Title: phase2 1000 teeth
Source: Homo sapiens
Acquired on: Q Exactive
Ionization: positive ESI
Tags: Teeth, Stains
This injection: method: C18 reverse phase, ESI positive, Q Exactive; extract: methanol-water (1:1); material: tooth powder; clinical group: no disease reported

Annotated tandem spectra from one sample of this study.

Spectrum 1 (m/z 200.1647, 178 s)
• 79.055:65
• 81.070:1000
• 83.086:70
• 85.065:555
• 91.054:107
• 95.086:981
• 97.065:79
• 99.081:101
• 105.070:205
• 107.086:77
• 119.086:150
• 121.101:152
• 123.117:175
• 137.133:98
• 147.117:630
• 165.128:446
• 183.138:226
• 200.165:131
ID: Composition C11H22NO2+; not identified further.
Assigned peaks: m/z 79.055 C6H7+; m/z 81.070 C6H9+; m/z 83.086 C6H11+; m/z 85.065 C5H9O+; m/z 91.054 C7H7+; m/z 95.086 C7H11+; m/z 97.065 C6H9O+; m/z 99.081 C6H11O+; m/z 105.070 C8H9+; m/z 107.086 C8H11+; m/z 119.086 C9H11+; m/z 121.101 C9H13+; m/z 123.117 C9H15+; m/z 137.133 C10H17+; m/z 147.117 C11H15+; m/z 165.128 C11H17O+; m/z 183.138 C11H19O2+; m/z 200.165 precursor

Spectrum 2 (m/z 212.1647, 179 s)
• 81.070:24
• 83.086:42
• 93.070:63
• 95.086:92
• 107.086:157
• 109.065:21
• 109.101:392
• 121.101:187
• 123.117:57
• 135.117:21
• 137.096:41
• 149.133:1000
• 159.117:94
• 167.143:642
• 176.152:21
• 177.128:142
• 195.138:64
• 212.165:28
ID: Composition C12H22NO2+; not identified further.
Assigned peaks: m/z 83.086 C6H11+; m/z 93.070 C7H9+; m/z 95.086 C7H11+; m/z 107.086 C8H11+; m/z 109.101 C8H13+; m/z 121.101 C9H13+; m/z 123.117 C9H15+; m/z 137.096 C9H13O+; m/z 149.133 C11H17+; m/z 159.117 C12H15+; m/z 167.143 C11H19O+; m/z 177.128 C12H17O+; m/z 195.138 C12H19O2+; m/z 212.165 precursor

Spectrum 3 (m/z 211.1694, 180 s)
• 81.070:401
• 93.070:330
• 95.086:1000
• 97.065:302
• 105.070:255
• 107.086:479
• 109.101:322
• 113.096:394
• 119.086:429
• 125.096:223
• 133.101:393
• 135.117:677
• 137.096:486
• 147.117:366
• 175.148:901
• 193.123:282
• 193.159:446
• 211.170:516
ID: Likely formula C13H22O2 ([M+H]+, ion C13H23O2+).
Assigned peaks: m/z 81.070 C6H9+; m/z 93.070 C7H9+; m/z 95.086 C7H11+; m/z 97.065 C6H9O+; m/z 105.070 C8H9+; m/z 107.086 C8H11+; m/z 109.101 C8H13+; m/z 113.096 C7H13O+; m/z 125.096 C8H13O+; m/z 133.101 C10H13+; m/z 135.117 C10H15+; m/z 137.096 C9H13O+; m/z 147.117 C11H15+; m/z 175.148 C13H19+; m/z 193.159 C13H21O+; m/z 211.170 precursor

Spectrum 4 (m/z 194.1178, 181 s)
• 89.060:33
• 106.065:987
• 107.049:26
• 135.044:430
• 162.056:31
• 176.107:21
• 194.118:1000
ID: Likely formula C11H15NO2 ([M+H]+, ion C11H16NO2+).
Assigned peaks: m/z 106.065 C7H8N+; m/z 135.044 C8H7O2+; m/z 194.118 precursor
Chance of each structure for C11H15NO2 [M+H]+: 0.12 ethyl 3-(4-aminophenyl)propanoate, CCOC(=O)CCc1ccc(N)cc1; 0.88 other

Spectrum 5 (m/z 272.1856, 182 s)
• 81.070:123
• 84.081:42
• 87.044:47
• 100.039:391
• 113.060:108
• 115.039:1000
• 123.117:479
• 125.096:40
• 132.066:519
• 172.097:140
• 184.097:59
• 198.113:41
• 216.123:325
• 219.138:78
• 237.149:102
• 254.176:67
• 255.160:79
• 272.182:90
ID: Composition C14H26NO4+; not identified further. Class: Fatty Acyls.
Assigned peaks: m/z 81.070 C6H9+; m/z 84.081 C5H10N+; m/z 87.044 C4H7O2+; m/z 100.039 C4H6NO2+; m/z 113.060 C6H9O2+; m/z 115.039 C5H7O3+; m/z 123.117 C9H15+; m/z 125.096 C8H13O+; m/z 132.066 C5H10NO3+; m/z 172.097 C8H14NO3+; m/z 184.097 C9H14NO3+; m/z 198.113 C10H16NO3+; m/z 216.123 C10H18NO4+; m/z 219.138 C14H19O2+; m/z 237.149 C14H21O3+; m/z 254.176 C14H24NO3+; m/z 255.160 C14H23O4+

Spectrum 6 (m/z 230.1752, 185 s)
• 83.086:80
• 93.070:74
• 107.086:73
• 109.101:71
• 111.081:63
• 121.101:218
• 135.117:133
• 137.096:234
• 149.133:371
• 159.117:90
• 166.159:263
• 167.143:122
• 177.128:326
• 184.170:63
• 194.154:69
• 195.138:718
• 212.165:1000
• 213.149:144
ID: Likely formula C12H23NO3 ([M+H]+, ion C12H24NO3+).
Assigned peaks: m/z 83.086 C6H11+; m/z 93.070 C7H9+; m/z 107.086 C8H11+; m/z 109.101 C8H13+; m/z 111.081 C7H11O+; m/z 121.101 C9H13+; m/z 135.117 C10H15+; m/z 137.096 C9H13O+; m/z 149.133 C11H17+; m/z 159.117 C12H15+; m/z 166.159 C11H20N+; m/z 167.143 C11H19O+; m/z 177.128 C12H17O+; m/z 184.170 C11H22NO+; m/z 194.154 C12H20NO+; m/z 195.138 C12H19O2+; m/z 212.165 C12H22NO2+; m/z 213.149 C12H21O3+
Chance of each structure for C12H23NO3 [M+H]+: 0.21 12-amino-12-oxododecanoic acid, NC(=O)CCCCCCCCCCC(=O)O (in silico); 0.79 other

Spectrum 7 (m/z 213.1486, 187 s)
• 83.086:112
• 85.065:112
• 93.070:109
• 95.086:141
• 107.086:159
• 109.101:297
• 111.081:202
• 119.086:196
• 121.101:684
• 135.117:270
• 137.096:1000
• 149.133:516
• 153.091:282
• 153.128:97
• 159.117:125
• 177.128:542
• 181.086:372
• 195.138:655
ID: Likely formula C12H20O3 ([M+H]+, ion C12H21O3+).
Assigned peaks: m/z 83.086 C6H11+; m/z 85.065 C5H9O+; m/z 93.070 C7H9+; m/z 95.086 C7H11+; m/z 107.086 C8H11+; m/z 109.101 C8H13+; m/z 111.081 C7H11O+; m/z 119.086 C9H11+; m/z 121.101 C9H13+; m/z 135.117 C10H15+; m/z 137.096 C9H13O+; m/z 149.133 C11H17+; m/z 153.091 C9H13O2+; m/z 153.128 C10H17O+; m/z 159.117 C12H15+; m/z 177.128 C12H17O+; m/z 195.138 C12H19O2+

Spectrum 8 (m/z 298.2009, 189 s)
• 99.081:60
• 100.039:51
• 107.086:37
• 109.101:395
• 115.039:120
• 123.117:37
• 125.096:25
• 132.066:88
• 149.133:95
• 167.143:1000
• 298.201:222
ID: Best ion formula, uncertain: C16H28NO4+.
Assigned peaks: m/z 99.081 C6H11O+; m/z 100.039 C4H6NO2+; m/z 109.101 C8H13+; m/z 115.039 C5H7O3+; m/z 132.066 C5H10NO3+; m/z 149.133 C11H17+; m/z 167.143 C11H19O+; m/z 298.201 precursor

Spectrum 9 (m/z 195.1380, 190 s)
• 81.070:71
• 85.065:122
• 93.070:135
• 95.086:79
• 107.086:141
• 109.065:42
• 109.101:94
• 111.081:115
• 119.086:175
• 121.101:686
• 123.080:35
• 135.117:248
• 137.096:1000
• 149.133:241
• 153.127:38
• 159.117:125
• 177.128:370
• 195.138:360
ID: Composition C12H19O2+; not identified further.
Assigned peaks: m/z 81.070 C6H9+; m/z 85.065 C5H9O+; m/z 93.070 C7H9+; m/z 95.086 C7H11+; m/z 107.086 C8H11+; m/z 109.065 C7H9O+; m/z 109.101 C8H13+; m/z 111.081 C7H11O+; m/z 119.086 C9H11+; m/z 121.101 C9H13+; m/z 135.117 C10H15+; m/z 137.096 C9H13O+; m/z 149.133 C11H17+; m/z 159.117 C12H15+; m/z 177.128 C12H17O+; m/z 195.138 precursor

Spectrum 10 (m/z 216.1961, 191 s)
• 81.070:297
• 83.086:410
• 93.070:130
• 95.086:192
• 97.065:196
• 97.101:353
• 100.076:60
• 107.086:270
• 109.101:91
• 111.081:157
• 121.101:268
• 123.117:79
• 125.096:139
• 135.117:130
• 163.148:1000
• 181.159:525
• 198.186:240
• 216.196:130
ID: Composition C12H26NO2+; not identified further.
Assigned peaks: m/z 81.070 C6H9+; m/z 83.086 C6H11+; m/z 93.070 C7H9+; m/z 95.086 C7H11+; m/z 97.065 C6H9O+; m/z 97.101 C7H13+; m/z 100.076 C5H10NO+; m/z 107.086 C8H11+; m/z 109.101 C8H13+; m/z 111.081 C7H11O+; m/z 121.101 C9H13+; m/z 123.117 C9H15+; m/z 135.117 C10H15+; m/z 163.148 C12H19+; m/z 181.159 C12H21O+; m/z 198.186 C12H24NO+; m/z 216.196 precursor

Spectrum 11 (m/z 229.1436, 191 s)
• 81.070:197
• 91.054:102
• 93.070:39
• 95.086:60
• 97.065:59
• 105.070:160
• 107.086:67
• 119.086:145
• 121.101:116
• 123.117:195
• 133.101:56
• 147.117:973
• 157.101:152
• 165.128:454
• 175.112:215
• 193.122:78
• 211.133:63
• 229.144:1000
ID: C12H20O4, [M+H]+: FA 12:2;O2 or an isomer (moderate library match).
Assigned peaks: m/z 81.070 C6H9+; m/z 91.054 C7H7+; m/z 93.070 C7H9+; m/z 95.086 C7H11+; m/z 97.065 C6H9O+; m/z 105.070 C8H9+; m/z 107.086 C8H11+; m/z 119.086 C9H11+; m/z 121.101 C9H13+; m/z 123.117 C9H15+; m/z 133.101 C10H13+; m/z 147.117 C11H15+; m/z 157.101 C12H13+; m/z 165.128 C11H17O+; m/z 175.112 C12H15O+; m/z 193.122 C12H17O2+; m/z 229.144 precursor

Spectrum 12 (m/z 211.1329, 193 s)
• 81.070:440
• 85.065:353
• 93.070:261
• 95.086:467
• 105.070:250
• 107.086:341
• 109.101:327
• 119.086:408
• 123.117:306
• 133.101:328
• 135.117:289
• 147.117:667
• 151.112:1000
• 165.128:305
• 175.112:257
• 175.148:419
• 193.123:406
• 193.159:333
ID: Likely formula C12H18O3 ([M+H]+, ion C12H19O3+).
Assigned peaks: m/z 81.070 C6H9+; m/z 85.065 C5H9O+; m/z 93.070 C7H9+; m/z 95.086 C7H11+; m/z 105.070 C8H9+; m/z 107.086 C8H11+; m/z 109.101 C8H13+; m/z 119.086 C9H11+; m/z 123.117 C9H15+; m/z 133.101 C10H13+; m/z 135.117 C10H15+; m/z 147.117 C11H15+; m/z 151.112 C10H15O+; m/z 165.128 C11H17O+; m/z 175.112 C12H15O+; m/z 193.123 C12H17O2+

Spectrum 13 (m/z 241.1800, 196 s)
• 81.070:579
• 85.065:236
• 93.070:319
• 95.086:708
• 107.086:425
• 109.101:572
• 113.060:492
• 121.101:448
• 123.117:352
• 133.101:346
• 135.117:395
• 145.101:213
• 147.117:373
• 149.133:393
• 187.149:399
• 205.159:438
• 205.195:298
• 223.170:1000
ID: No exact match. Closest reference: FA 18:2;O ([M+H]+ 297.2424), shifted by -56.0626 (-C4H8). 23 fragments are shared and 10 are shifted. Formula C14H24O3, [M+H]+. Treat the relationship as a lead only.
Assigned peaks: m/z 81.070 C6H9+; m/z 93.070 C7H9+; m/z 95.086 C7H11+; m/z 107.086 C8H11+; m/z 109.101 C8H13+; m/z 121.101 C9H13+; m/z 123.117 C9H15+; m/z 135.117 C10H15+; m/z 145.101 C11H13+; m/z 147.117 C11H15+; m/z 149.133 C11H17+; m/z 187.149 C14H19+; m/z 205.159 C14H21O+; m/z 223.170 C14H23O2+

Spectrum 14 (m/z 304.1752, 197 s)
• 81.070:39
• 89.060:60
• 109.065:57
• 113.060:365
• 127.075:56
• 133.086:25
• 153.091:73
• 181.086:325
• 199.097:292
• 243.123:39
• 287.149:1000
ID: Best ion formula, uncertain: C14H26NO6+.
Assigned peaks: m/z 89.060 C4H9O2+; m/z 109.065 C7H9O+; m/z 113.060 C6H9O2+; m/z 127.075 C7H11O2+; m/z 153.091 C9H13O2+; m/z 199.097 C10H15O4+; m/z 287.149 C14H23O6+

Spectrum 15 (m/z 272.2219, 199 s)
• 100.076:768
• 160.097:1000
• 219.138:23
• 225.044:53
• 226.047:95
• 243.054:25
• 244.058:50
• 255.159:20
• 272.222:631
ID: Likely formula C15H29NO3 ([M+H]+, ion C15H30NO3+).
Assigned peaks: m/z 100.076 C5H10NO+; m/z 160.097 C7H14NO3+; m/z 272.222 precursor

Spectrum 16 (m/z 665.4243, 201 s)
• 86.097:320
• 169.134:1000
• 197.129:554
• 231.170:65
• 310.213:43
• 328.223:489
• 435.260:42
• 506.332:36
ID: Likely formula C33H56N6O8 ([M+H]+, ion C33H57N6O8+). Class: Polypeptides.
Assigned peaks: m/z 86.097 C5H12N+; m/z 169.134 C9H17N2O+; m/z 197.129 C10H17N2O2+; m/z 231.170 C11H23N2O3+; m/z 310.213 C16H28N3O3+; m/z 328.223 C16H30N3O4+; m/z 435.260 C22H35N4O5+

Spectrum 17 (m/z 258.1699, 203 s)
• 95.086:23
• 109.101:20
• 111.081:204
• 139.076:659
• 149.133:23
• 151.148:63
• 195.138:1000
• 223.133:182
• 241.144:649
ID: Composition C13H24NO4+; not identified further.
Assigned peaks: m/z 111.081 C7H11O+; m/z 139.076 C8H11O2+; m/z 151.148 C11H19+; m/z 195.138 C12H19O2+; m/z 223.133 C13H19O3+; m/z 241.144 C13H21O4+

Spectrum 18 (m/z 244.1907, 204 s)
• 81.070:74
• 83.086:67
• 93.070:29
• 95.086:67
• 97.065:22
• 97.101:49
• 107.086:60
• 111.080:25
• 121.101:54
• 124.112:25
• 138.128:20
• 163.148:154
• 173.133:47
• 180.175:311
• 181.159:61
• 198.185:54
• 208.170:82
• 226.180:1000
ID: Likely formula C13H25NO3 ([M+H]+, ion C13H26NO3+). Class: Fatty Acyls.
Assigned peaks: m/z 81.070 C6H9+; m/z 83.086 C6H11+; m/z 95.086 C7H11+; m/z 97.101 C7H13+; m/z 107.086 C8H11+; m/z 121.101 C9H13+; m/z 163.148 C12H19+; m/z 173.133 C13H17+; m/z 180.175 C12H22N+; m/z 181.159 C12H21O+; m/z 198.185 C12H24NO+; m/z 208.170 C13H22NO+; m/z 226.180 C13H24NO2+
Chance of each structure for C13H25NO3 [M+H]+: 0.21 13-amino-13-oxotridecanoic acid, NC(=O)CCCCCCCCCCCC(=O)O (in silico); 0.79 other

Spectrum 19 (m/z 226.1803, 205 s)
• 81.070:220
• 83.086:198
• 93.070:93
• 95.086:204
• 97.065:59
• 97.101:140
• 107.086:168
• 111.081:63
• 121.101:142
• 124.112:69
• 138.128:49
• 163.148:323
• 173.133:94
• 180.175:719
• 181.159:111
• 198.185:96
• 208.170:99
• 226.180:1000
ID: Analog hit: Brassylic acid | O=C(O)CCCCCCCCCCCC(=O)O | [M+H-H2O]+ | delta -0.9840 | +HN -O. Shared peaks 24, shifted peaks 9. That gives C13H24NO2+. Most simply O replaced by NH (such as acid to amide), position undetermined. The scaffold is a hypothesis. Co-elutes with 18, which gives this ion as a fragment: possibly formed in the source.
Assigned peaks: m/z 81.070 C6H9+; m/z 83.086 C6H11+; m/z 93.070 C7H9+; m/z 95.086 C7H11+; m/z 97.065 C6H9O+; m/z 97.101 C7H13+; m/z 107.086 C8H11+; m/z 111.081 C7H11O+; m/z 121.101 C9H13+; m/z 124.112 C8H14N+; m/z 138.128 C9H16N+; m/z 163.148 C12H19+; m/z 173.133 C13H17+; m/z 180.175 C12H22N+; m/z 181.159 C12H21O+; m/z 208.170 C13H22NO+; m/z 226.180 precursor

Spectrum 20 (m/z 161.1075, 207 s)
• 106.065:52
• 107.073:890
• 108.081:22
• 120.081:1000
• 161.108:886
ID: Composition C10H13N2+; not identified further. Class: Organonitrogen compounds.
Assigned peaks: m/z 106.065 C7H8N+; m/z 107.073 C7H9N+•; m/z 120.081 C8H10N+; m/z 161.108 precursor

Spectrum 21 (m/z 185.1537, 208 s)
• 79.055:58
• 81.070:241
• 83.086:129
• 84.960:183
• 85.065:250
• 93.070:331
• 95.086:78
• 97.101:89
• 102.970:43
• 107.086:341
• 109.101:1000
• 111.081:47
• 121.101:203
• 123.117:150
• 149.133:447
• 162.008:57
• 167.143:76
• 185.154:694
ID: Likely formula C11H20O2 ([M+H]+, ion C11H21O2+).
Assigned peaks: m/z 79.055 C6H7+; m/z 81.070 C6H9+; m/z 83.086 C6H11+; m/z 85.065 C5H9O+; m/z 93.070 C7H9+; m/z 95.086 C7H11+; m/z 97.101 C7H13+; m/z 107.086 C8H11+; m/z 109.101 C8H13+; m/z 111.081 C7H11O+; m/z 121.101 C9H13+; m/z 123.117 C9H15+; m/z 149.133 C11H17+; m/z 167.143 C11H19O+; m/z 185.154 precursor

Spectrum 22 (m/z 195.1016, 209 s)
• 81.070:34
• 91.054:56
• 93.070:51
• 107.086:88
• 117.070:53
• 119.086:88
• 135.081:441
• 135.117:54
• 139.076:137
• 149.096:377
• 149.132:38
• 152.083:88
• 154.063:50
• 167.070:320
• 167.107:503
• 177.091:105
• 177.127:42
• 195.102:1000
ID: Likely formula C11H14O3 ([M+H]+, ion C11H15O3+).
Assigned peaks: m/z 81.070 C6H9+; m/z 91.054 C7H7+; m/z 93.070 C7H9+; m/z 107.086 C8H11+; m/z 117.070 C9H9+; m/z 119.086 C9H11+; m/z 135.081 C9H11O+; m/z 139.076 C8H11O2+; m/z 149.096 C10H13O+; m/z 152.083 C9H12O2+•; m/z 167.070 C9H11O3+; m/z 167.107 C10H15O2+; m/z 177.091 C11H13O2+; m/z 195.102 precursor

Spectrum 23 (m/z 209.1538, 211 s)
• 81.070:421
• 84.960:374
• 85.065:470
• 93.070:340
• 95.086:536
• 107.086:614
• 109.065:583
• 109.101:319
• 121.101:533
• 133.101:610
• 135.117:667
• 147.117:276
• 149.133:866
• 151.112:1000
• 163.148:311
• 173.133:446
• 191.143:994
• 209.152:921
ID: No confident match or formula.

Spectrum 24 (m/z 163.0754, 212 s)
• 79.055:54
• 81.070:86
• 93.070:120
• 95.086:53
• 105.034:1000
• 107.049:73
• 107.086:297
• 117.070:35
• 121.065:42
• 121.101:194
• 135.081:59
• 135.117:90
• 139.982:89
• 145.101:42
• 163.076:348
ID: Composition C10H11O2+; not identified further.
Assigned peaks: m/z 79.055 C6H7+; m/z 81.070 C6H9+; m/z 93.070 C7H9+; m/z 105.034 C7H5O+; m/z 107.049 C7H7O+; m/z 107.086 C8H11+; m/z 121.065 C8H9O+; m/z 135.081 C9H11O+; m/z 163.076 precursor

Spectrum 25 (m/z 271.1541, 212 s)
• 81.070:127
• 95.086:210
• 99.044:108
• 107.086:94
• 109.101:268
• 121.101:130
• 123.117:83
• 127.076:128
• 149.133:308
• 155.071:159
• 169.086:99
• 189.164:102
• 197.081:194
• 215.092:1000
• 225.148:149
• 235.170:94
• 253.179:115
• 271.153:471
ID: Composition C14H23O5+; not identified further.
Assigned peaks: m/z 81.070 C6H9+; m/z 95.086 C7H11+; m/z 99.044 C5H7O2+; m/z 107.086 C8H11+; m/z 109.101 C8H13+; m/z 121.101 C9H13+; m/z 123.117 C9H15+; m/z 127.076 C7H11O2+; m/z 149.133 C11H17+; m/z 155.071 C8H11O3+; m/z 169.086 C9H13O3+; m/z 197.081 C10H13O4+; m/z 215.092 C10H15O5+; m/z 271.153 precursor

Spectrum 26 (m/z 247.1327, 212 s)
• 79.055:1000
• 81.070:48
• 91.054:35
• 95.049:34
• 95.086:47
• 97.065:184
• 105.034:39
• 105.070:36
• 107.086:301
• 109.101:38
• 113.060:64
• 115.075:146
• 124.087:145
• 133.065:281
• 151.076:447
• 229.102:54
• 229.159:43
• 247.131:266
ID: Composition C15H19O3+; not identified further. Class: Benzene and substituted derivatives.
Assigned peaks: m/z 79.055 C6H7+; m/z 81.070 C6H9+; m/z 95.086 C7H11+; m/z 97.065 C6H9O+; m/z 107.086 C8H11+; m/z 113.060 C6H9O2+; m/z 115.075 C6H11O2+; m/z 133.065 C9H9O+; m/z 151.076 C9H11O2+; m/z 247.131 precursor

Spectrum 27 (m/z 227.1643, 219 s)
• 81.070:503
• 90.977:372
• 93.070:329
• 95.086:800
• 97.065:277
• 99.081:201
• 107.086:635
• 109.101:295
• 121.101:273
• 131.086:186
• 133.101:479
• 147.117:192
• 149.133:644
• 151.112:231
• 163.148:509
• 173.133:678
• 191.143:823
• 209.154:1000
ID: Composition C13H23O3+; not identified further.
Assigned peaks: m/z 81.070 C6H9+; m/z 93.070 C7H9+; m/z 95.086 C7H11+; m/z 97.065 C6H9O+; m/z 99.081 C6H11O+; m/z 107.086 C8H11+; m/z 109.101 C8H13+; m/z 121.101 C9H13+; m/z 131.086 C10H11+; m/z 133.101 C10H13+; m/z 147.117 C11H15+; m/z 149.133 C11H17+; m/z 151.112 C10H15O+; m/z 163.148 C12H19+; m/z 173.133 C13H17+; m/z 191.143 C13H19O+; m/z 209.154 C13H21O2+

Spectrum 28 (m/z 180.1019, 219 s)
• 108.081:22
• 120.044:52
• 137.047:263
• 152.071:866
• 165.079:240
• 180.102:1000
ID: Composition C10H14NO2+; not identified further. Class: Benzene and substituted derivatives.
Assigned peaks: m/z 120.044 C7H6NO+; m/z 137.047 C7H7NO2+•; m/z 152.071 C8H10NO2+; m/z 165.079 C9H11NO2+•; m/z 180.102 precursor

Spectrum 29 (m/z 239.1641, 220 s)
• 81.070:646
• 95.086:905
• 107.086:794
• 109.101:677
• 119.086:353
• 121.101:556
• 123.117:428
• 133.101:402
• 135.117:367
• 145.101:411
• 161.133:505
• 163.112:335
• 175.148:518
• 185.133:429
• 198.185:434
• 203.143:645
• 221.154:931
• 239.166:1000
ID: No confident match or formula.
